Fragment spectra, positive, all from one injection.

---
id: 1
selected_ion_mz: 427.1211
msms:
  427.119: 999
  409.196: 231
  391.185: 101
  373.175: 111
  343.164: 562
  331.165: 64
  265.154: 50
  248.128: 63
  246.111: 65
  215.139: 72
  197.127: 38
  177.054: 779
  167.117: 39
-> Unassigned. It comes off at 197 s.

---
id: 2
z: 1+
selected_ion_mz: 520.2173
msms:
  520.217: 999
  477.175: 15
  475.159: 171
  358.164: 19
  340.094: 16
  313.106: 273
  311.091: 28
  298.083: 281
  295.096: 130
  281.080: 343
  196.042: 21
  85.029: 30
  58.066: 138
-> The ion is C26H34NO10+. (p = 0.96). It comes off at 197 s.
Peak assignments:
- 58.066 = C3H8N+
- 85.029 = C4H5O2+
- 281.080 = C17H13O4+
- 295.096 = C18H15O4+
- 298.083 = C17H14O5+•
- 311.091 = C18H15O5+
- 313.106 = C18H17O5+
- 358.164 = C20H24NO5+
- 475.159 = C24H27O10+
- 477.175 = C24H29O10+
- 520.217 = precursor

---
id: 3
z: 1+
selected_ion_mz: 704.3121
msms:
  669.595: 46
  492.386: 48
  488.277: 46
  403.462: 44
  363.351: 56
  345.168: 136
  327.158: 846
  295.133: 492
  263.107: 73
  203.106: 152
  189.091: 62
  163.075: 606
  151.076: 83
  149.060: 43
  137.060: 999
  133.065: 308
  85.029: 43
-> Ion C32H50NO16+, likely [M+NH4]+ of C32H46O16; structure open. Likely class: Lignan glycosides. (p = 0.99). It comes off at 198 s.
Structure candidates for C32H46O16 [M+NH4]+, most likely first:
- Secoisolariciresinol diglucoside, COc1cc(CC(COC2OC(CO)C(O)C(O)C2O)C(COC2OC(CO)C(O)C(O)C2O)Cc2ccc(O)c(OC)c2)ccc1O: 0.30
- COc1cc(CC(C)(OC2OC(CO)C(O)C(O)C2O)C(C)(Cc2ccc(O)c(OC)c2)OC2OC(CO)C(O)C(O)C2O)ccc1O: 0.05
- something else: 0.65
Peak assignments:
- 85.029 = C4H5O2+
- 133.065 = C9H9O+
- 137.060 = C8H9O2+
- 149.060 = C9H9O2+
- 151.076 = C9H11O2+
- 163.075 = C10H11O2+
- 189.091 = C12H13O2+
- 203.106 = C13H15O2+
- 263.107 = C18H15O2+
- 295.133 = C19H19O3+
- 327.158 = C20H23O4+
- 345.168 = C20H25O5+

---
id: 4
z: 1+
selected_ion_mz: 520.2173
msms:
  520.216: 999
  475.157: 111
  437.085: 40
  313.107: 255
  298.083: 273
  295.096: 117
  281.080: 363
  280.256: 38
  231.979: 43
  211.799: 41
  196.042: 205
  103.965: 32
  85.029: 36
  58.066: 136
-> The ion is C26H34NO10+. (p = 0.96). It comes off at 198 s.
Peak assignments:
- 58.066 = C3H8N+
- 85.029 = C4H5O2+
- 281.080 = C17H13O4+
- 295.096 = C18H15O4+
- 298.083 = C17H14O5+•
- 313.107 = C18H17O5+
- 520.216 = precursor

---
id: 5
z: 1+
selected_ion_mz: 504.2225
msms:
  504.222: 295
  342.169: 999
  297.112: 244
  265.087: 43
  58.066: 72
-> The ion is C26H34NO9+. (p = 0.98). It comes off at 198 s.
Peak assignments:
- 58.066 = C3H8N+
- 265.087 = C17H13O3+
- 297.112 = C18H17O4+
- 342.169 = C20H24NO4+
- 504.222 = precursor

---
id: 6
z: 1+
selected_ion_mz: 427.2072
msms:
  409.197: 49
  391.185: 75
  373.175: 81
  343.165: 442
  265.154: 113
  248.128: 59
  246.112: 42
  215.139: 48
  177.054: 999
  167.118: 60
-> Ion C20H31N2O8+, likely [M+H]+ of C20H30N2O8; structure open. (p = 0.98). It comes off at 199 s.
Structure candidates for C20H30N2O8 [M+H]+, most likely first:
- COc1cc(C=CC(=O)NCCCCNCC(=O)C(O)C(O)C(O)CO)ccc1O (in silico): 0.22
- something else: 0.78
Peak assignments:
- 167.118 = C9H15N2O+
- 215.139 = C10H19N2O3+
- 246.112 = C14H16NO3+
- 248.128 = C14H18NO3+
- 265.154 = C14H21N2O3+
- 343.165 = C19H23N2O4+
- 373.175 = C20H25N2O5+
- 391.185 = C20H27N2O6+
- 409.197 = C20H29N2O7+

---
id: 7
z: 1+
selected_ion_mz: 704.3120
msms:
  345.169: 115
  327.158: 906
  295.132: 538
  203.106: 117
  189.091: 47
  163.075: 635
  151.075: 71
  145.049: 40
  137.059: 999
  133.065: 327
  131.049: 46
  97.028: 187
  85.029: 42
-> Ion C32H50NO16+, likely [M+NH4]+ of C32H46O16; structure open. Likely class: Lignan glycosides. (p = 0.99). It comes off at 199 s.
Structure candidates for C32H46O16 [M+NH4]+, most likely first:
- Secoisolariciresinol diglucoside, COc1cc(CC(COC2OC(CO)C(O)C(O)C2O)C(COC2OC(CO)C(O)C(O)C2O)Cc2ccc(O)c(OC)c2)ccc1O: 0.30
- COc1cc(CC(C)(OC2OC(CO)C(O)C(O)C2O)C(C)(Cc2ccc(O)c(OC)c2)OC2OC(CO)C(O)C(O)C2O)ccc1O: 0.05
- something else: 0.65
Peak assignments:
- 85.029 = C4H5O2+
- 97.028 = C5H5O2+
- 131.049 = C9H7O+
- 133.065 = C9H9O+
- 137.059 = C8H9O2+
- 145.049 = C6H9O4+
- 151.075 = C9H11O2+
- 163.075 = C10H11O2+
- 189.091 = C12H13O2+
- 203.106 = C13H15O2+
- 295.132 = C19H19O3+
- 327.158 = C20H23O4+
- 345.169 = C20H25O5+

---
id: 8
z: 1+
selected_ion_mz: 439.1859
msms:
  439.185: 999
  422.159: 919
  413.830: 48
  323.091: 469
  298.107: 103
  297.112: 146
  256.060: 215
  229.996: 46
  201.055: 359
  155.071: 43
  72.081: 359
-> The ion is C24H27N2O6+. (p = 0.94). It comes off at 199 s.
Peak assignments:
- 72.081 = C4H10N+
- 155.071 = C8H11O3+
- 201.055 = C12H9O3+
- 256.060 = C14H10NO4+
- 297.112 = C18H17O4+
- 298.107 = C17H16NO4+
- 323.091 = C19H15O5+
- 422.159 = C24H24NO6+
- 439.185 = precursor

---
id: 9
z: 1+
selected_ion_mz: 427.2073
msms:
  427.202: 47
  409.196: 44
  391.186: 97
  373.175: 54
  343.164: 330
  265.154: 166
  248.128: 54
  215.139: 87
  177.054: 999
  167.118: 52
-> Ion C20H31N2O8+, likely [M+H]+ of C20H30N2O8; structure open. (p = 0.98). It comes off at 200 s.
Structure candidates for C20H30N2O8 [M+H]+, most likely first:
- COc1cc(C=CC(=O)NCCCCNCC(=O)C(O)C(O)C(O)CO)ccc1O (in silico): 0.22
- something else: 0.78
Peak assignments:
- 167.118 = C9H15N2O+
- 215.139 = C10H19N2O3+
- 248.128 = C14H18NO3+
- 265.154 = C14H21N2O3+
- 343.164 = C19H23N2O4+
- 373.175 = C20H25N2O5+
- 391.186 = C20H27N2O6+
- 409.196 = C20H29N2O7+
- 427.202 = precursor

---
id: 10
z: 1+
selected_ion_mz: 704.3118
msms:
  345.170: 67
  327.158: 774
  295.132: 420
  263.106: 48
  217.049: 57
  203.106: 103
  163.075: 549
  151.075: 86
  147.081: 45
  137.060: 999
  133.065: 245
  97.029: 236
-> Ion C32H50NO16+, likely [M+NH4]+ of C32H46O16; structure open. Likely class: Lignan glycosides. (p = 0.98). It comes off at 200 s.
Structure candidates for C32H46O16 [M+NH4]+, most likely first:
- Secoisolariciresinol diglucoside, COc1cc(CC(COC2OC(CO)C(O)C(O)C2O)C(COC2OC(CO)C(O)C(O)C2O)Cc2ccc(O)c(OC)c2)ccc1O: 0.30
- COc1cc(CC(C)(OC2OC(CO)C(O)C(O)C2O)C(C)(Cc2ccc(O)c(OC)c2)OC2OC(CO)C(O)C(O)C2O)ccc1O: 0.05
- something else: 0.65
Peak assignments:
- 97.029 = C5H5O2+
- 133.065 = C9H9O+
- 137.060 = C8H9O2+
- 147.081 = C10H11O+
- 151.075 = C9H11O2+
- 163.075 = C10H11O2+
- 203.106 = C13H15O2+
- 217.049 = C12H9O4+
- 263.106 = C18H15O2+
- 295.132 = C19H19O3+
- 327.158 = C20H23O4+
- 345.170 = C20H25O5+

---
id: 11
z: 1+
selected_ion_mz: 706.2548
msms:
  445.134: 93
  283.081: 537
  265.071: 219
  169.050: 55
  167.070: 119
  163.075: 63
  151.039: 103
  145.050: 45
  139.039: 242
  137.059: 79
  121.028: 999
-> Ion C30H44NO18+, likely [M+NH4]+ of C30H40O18; structure open. (p = 0.96). It comes off at 201 s.
Peak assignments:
- 121.028 = C7H5O2+
- 137.059 = C8H9O2+
- 139.039 = C7H7O3+
- 145.050 = C6H9O4+
- 151.039 = C8H7O3+
- 163.075 = C10H11O2+
- 167.070 = C9H11O3+
- 169.050 = C8H9O4+
- 265.071 = C13H13O6+
- 283.081 = C13H15O7+
- 445.134 = C19H25O12+

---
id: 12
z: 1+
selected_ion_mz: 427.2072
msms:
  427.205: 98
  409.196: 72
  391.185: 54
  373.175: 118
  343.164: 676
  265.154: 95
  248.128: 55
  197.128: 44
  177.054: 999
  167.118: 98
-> Ion C20H31N2O8+, likely [M+H]+ of C20H30N2O8; structure open. (p = 0.98). It comes off at 201 s.
Structure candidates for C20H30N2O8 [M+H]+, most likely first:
- COc1cc(C=CC(=O)NCCCCNCC(=O)C(O)C(O)C(O)CO)ccc1O (in silico): 0.22
- something else: 0.78
Peak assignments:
- 167.118 = C9H15N2O+
- 197.128 = C10H17N2O2+
- 248.128 = C14H18NO3+
- 265.154 = C14H21N2O3+
- 343.164 = C19H23N2O4+
- 373.175 = C20H25N2O5+
- 391.185 = C20H27N2O6+
- 409.196 = C20H29N2O7+
- 427.205 = precursor

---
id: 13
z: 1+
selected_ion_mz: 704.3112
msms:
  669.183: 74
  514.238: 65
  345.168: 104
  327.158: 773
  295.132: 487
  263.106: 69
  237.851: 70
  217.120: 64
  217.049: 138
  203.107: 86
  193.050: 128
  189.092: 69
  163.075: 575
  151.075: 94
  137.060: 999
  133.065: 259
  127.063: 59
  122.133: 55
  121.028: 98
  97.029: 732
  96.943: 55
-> Ion C32H50NO16+, likely [M+NH4]+ of C32H46O16; structure open. Likely class: Lignan glycosides. (p = 0.96). It comes off at 201 s.
Structure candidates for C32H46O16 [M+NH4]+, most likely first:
- Secoisolariciresinol diglucoside, COc1cc(CC(COC2OC(CO)C(O)C(O)C2O)C(COC2OC(CO)C(O)C(O)C2O)Cc2ccc(O)c(OC)c2)ccc1O: 0.30
- COc1cc(CC(C)(OC2OC(CO)C(O)C(O)C2O)C(C)(Cc2ccc(O)c(OC)c2)OC2OC(CO)C(O)C(O)C2O)ccc1O: 0.05
- something else: 0.65
Peak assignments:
- 97.029 = C5H5O2+
- 121.028 = C7H5O2+
- 133.065 = C9H9O+
- 137.060 = C8H9O2+
- 151.075 = C9H11O2+
- 163.075 = C10H11O2+
- 193.050 = C10H9O4+
- 203.107 = C13H15O2+
- 217.049 = C12H9O4+
- 263.106 = C18H15O2+
- 295.132 = C19H19O3+
- 327.158 = C20H23O4+

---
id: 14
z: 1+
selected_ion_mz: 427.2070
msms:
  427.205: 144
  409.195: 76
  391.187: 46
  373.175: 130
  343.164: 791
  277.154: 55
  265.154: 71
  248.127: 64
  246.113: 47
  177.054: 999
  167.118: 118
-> Ion C20H31N2O8+, likely [M+H]+ of C20H30N2O8; structure open. (p = 0.98). It comes off at 202 s.
Structure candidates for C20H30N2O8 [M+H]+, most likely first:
- COc1cc(C=CC(=O)NCCCCNCC(=O)C(O)C(O)C(O)CO)ccc1O (in silico): 0.22
- something else: 0.78
Peak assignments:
- 167.118 = C9H15N2O+
- 246.113 = C14H16NO3+
- 248.127 = C14H18NO3+
- 265.154 = C14H21N2O3+
- 277.154 = C15H21N2O3+
- 343.164 = C19H23N2O4+
- 373.175 = C20H25N2O5+
- 391.187 = C20H27N2O6+
- 409.195 = C20H29N2O7+
- 427.205 = precursor

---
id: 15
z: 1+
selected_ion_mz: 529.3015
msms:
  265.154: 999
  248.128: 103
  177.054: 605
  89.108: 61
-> The ion is C28H41N4O6+. Likely class: Cinnamic acids and derivatives. (p = 0.99). It comes off at 203 s.
Peak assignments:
- 89.108 = C4H13N2+
- 248.128 = C14H18NO3+
- 265.154 = C14H21N2O3+

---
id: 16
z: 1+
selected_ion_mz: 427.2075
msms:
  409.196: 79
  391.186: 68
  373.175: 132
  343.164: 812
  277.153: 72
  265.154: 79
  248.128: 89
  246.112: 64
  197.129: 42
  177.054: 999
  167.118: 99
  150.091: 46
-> Ion C20H31N2O8+, likely [M+H]+ of C20H30N2O8; structure open. (p = 0.98). It comes off at 203 s.
Structure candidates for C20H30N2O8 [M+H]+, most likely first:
- COc1cc(C=CC(=O)NCCCCNCC(=O)C(O)C(O)C(O)CO)ccc1O (in silico): 0.22
- something else: 0.78
Peak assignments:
- 150.091 = C9H12NO+
- 167.118 = C9H15N2O+
- 197.129 = C10H17N2O2+
- 246.112 = C14H16NO3+
- 248.128 = C14H18NO3+
- 265.154 = C14H21N2O3+
- 343.164 = C19H23N2O4+
- 373.175 = C20H25N2O5+
- 391.186 = C20H27N2O6+
- 409.196 = C20H29N2O7+

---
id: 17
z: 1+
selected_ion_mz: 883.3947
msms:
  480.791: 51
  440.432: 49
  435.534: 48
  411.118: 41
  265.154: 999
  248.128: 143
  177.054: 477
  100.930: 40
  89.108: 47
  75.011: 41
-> No confident match or formula. It comes off at 204 s.

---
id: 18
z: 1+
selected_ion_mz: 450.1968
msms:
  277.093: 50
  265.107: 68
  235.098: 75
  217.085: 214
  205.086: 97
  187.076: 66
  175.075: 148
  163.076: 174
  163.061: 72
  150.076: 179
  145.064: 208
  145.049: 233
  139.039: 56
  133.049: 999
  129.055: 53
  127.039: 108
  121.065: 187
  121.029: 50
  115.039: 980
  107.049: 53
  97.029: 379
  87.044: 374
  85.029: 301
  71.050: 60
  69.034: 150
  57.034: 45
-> [M+NH4]+ of C19H28O11: osmanthuside H, OCC1(O)COC(OCC2OC(OCCc3ccc(O)cc3)C(O)C(O)C2O)C1O, or an isomer much like it. Likely class: Phenols. (p = 0.91). It comes off at 205 s.
Peak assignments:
- 57.034 = C3H5O+
- 69.034 = C4H5O+
- 71.050 = C4H7O+
- 85.029 = C4H5O2+
- 87.044 = C4H7O2+
- 97.029 = C5H5O2+
- 107.049 = C7H7O+
- 115.039 = C5H7O3+
- 121.029 = C7H5O2+
- 121.065 = C8H9O+
- 127.039 = C6H7O3+
- 129.055 = C6H9O3+
- 133.049 = C5H9O4+
- 139.039 = C7H7O3+
- 145.049 = C6H9O4+
- 145.064 = C10H9O+
- 150.076 = C5H12NO4+
- 163.076 = C10H11O2+
- 175.075 = C11H11O2+
- 205.086 = C12H13O3+
- 217.085 = C13H13O3+

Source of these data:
Organism: Nandina domestica
Instrument: Orbitrap Fusion
Sample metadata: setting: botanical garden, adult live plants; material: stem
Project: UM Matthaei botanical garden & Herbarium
